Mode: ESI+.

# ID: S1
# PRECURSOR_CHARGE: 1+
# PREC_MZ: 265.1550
206.1171, 2
219.1499, 14 "C13H19N2O+"
220.0975, 2
229.1368, 2
233.0945, 2
233.1301, 3
247.1110, 6
247.1443, 49 "C14H19N2O2+"
248.1272, 3
265.1555, 100 "C14H21N2O3+ (precursor)"
ID: The ion is C14H21N2O3+. Confidence 1.00. tR 3.1 min.

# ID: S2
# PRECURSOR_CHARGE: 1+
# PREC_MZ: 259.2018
83.0858, 3
100.1122, 75 "C6H14N+"
111.0442, 8 "C6H7O2+"
117.1388, 7 "C6H17N2+"
129.0549, 3 "C6H9O3+"
160.0972, 4 "C7H14NO3+"
209.1651, 18 "C12H21N2O+"
210.1490, 5 "C12H20NO2+"
227.1756, 9 "C12H23N2O2+"
259.2022, 100 "C13H27N2O3+ (precursor)"
ID: Likely formula C13H26N2O3 ([M+H]+, ion C13H27N2O3+). Likely class: Fatty Acyls. Confidence 0.98. tR 3.2 min.
Structure candidates for C13H26N2O3 [M+H]+, most likely first: 45% methyl 6-(6-aminohexylamino)-6-oxohexanoate, COC(=O)CCCCC(=O)NCCCCCCN | 18% 7-(6-aminohexylamino)-7-oxoheptanoic acid, NCCCCCCNC(=O)CCCCCC(=O)O | 37% other

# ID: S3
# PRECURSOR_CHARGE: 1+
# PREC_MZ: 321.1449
219.1152, 4
259.1451, 5 "C15H19N2O2+"
261.1231, 4 "C14H17N2O3+"
275.1008, 3
275.1384, 5 "C15H19N2O3+"
289.1181, 9 "C15H17N2O4+"
303.0962, 3
303.1341, 17 "C16H19N2O4+"
304.1188, 3 "C16H18NO5+"
321.1452, 100 "C16H21N2O5+ (precursor)"
ID: The ion is C16H21N2O5+. Confidence 1.00. tR 3.0 min.

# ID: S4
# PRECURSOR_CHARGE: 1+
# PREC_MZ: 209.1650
82.0654, 14 "C5H8N+"
83.0858, 26 "C6H11+"
100.1121, 94 "C6H14N+"
110.0601, 12 "C6H8NO+"
120.0446, 7
127.0866, 11 "C6H11N2O+"
139.0866, 26 "C7H11N2O+"
164.1072, 19 "C10H14NO+"
192.1021, 10
209.1648, 100 "C12H21N2O+ (precursor)"
ID: The ion is C12H21N2O+. Confidence 0.96. tR 2.9 min.

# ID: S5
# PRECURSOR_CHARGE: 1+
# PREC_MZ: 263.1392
104.0530, 5
111.0442, 9 "C6H7O2+"
121.0286, 5 "C7H5O2+"
158.0965, 5 "C11H12N+"
171.0655, 6
213.1027, 9 "C13H13N2O+"
231.1133, 9 "C13H15N2O2+"
245.0567, 9
245.1295, 18 "C14H17N2O2+"
263.1402, 100 "C14H19N2O3+ (precursor)"
ID: The ion is C14H19N2O3+. Confidence 1.00. tR 3.0 min.

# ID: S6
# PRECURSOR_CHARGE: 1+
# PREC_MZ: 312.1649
93.0336, 29 "C6H5O+"
111.0442, 31 "C6H7O2+"
127.0391, 73 "C6H7O3+"
139.0392, 65 "C7H7O3+"
153.0548, 45 "C8H9O3+"
171.0654, 51 "C8H11O4+"
181.0497, 44 "C9H9O4+"
213.0760, 100 "C10H13O5+"
231.0863, 70 "C10H15O6+"
245.1021, 58 "C11H17O6+"
ID: Likely formula C12H22O8 ([M+NH4]+, ion C12H26NO8+). Confidence 0.92. tR 3.1 min.

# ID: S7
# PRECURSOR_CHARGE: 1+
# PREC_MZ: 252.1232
119.0732, 7
120.0809, 5 "C8H10N+"
146.0966, 54 "C10H12N+"
192.1019, 31 "C11H14NO2+"
206.0816, 7
206.1178, 100 "C12H16NO2+"
220.0973, 6
234.0759, 6
234.1120, 10
252.1224, 30 "C13H18NO4+ (precursor)"
ID: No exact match. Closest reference: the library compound, CC(NC(Cc1ccccc1)C(=O)O)C(=O)O ([M+H]+ 238.1074), shifted by +14.0157 (+CH2). (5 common, 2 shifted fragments) So [M+H]+ of C13H17NO4. The formula is firmer than the structure. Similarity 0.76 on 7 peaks. tR 3.2 min.

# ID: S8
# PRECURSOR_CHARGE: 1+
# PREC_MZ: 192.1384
79.0545, 4
81.0701, 43 "C6H9+"
94.0652, 100 "C6H8N+"
106.0652, 5 "C7H8N+"
119.0493, 3
119.9937, 2
143.0163, 3
174.1279, 16 "C12H16N+"
192.1384, 64 "C12H18NO+ (precursor)"
ID: Likely formula C12H17NO ([M+H]+, ion C12H18NO+). Confidence 0.97. tR 3.0 min.

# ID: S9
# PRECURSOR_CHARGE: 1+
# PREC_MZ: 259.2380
86.0966, 10 "C5H12N+"
97.1013, 1
98.0965, 3
128.1071, 12 "C7H14NO+"
145.1337, 2 "C7H17N2O+"
157.1337, 2
182.1905, 6 "C12H24N+"
200.2010, 3 "C12H26NO+"
241.2277, 34 "C14H29N2O+"
259.2381, 100 "C14H31N2O2+ (precursor)"
ID: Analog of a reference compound (CC(=O)NCCCCCNC(C)CO); mass difference +56.0626, +C4H8. (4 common, 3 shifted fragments) Likely C14H30N2O2, observed as [M+H]+. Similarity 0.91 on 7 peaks. tR 2.9 min.

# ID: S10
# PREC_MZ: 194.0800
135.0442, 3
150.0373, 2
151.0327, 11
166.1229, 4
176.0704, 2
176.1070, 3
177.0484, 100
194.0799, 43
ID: Not annotated. tR 3.1 min.

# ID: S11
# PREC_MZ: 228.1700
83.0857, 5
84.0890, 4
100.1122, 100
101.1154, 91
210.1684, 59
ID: No confident match or formula. tR 2.9 min.

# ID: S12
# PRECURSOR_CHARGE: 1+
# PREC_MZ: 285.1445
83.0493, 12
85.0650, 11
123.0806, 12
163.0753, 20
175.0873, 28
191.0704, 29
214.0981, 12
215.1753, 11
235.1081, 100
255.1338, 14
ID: Unassigned. tR 3.2 min.

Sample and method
Source given for the study: environmental samples
MS platform: Q Exactive
Preparation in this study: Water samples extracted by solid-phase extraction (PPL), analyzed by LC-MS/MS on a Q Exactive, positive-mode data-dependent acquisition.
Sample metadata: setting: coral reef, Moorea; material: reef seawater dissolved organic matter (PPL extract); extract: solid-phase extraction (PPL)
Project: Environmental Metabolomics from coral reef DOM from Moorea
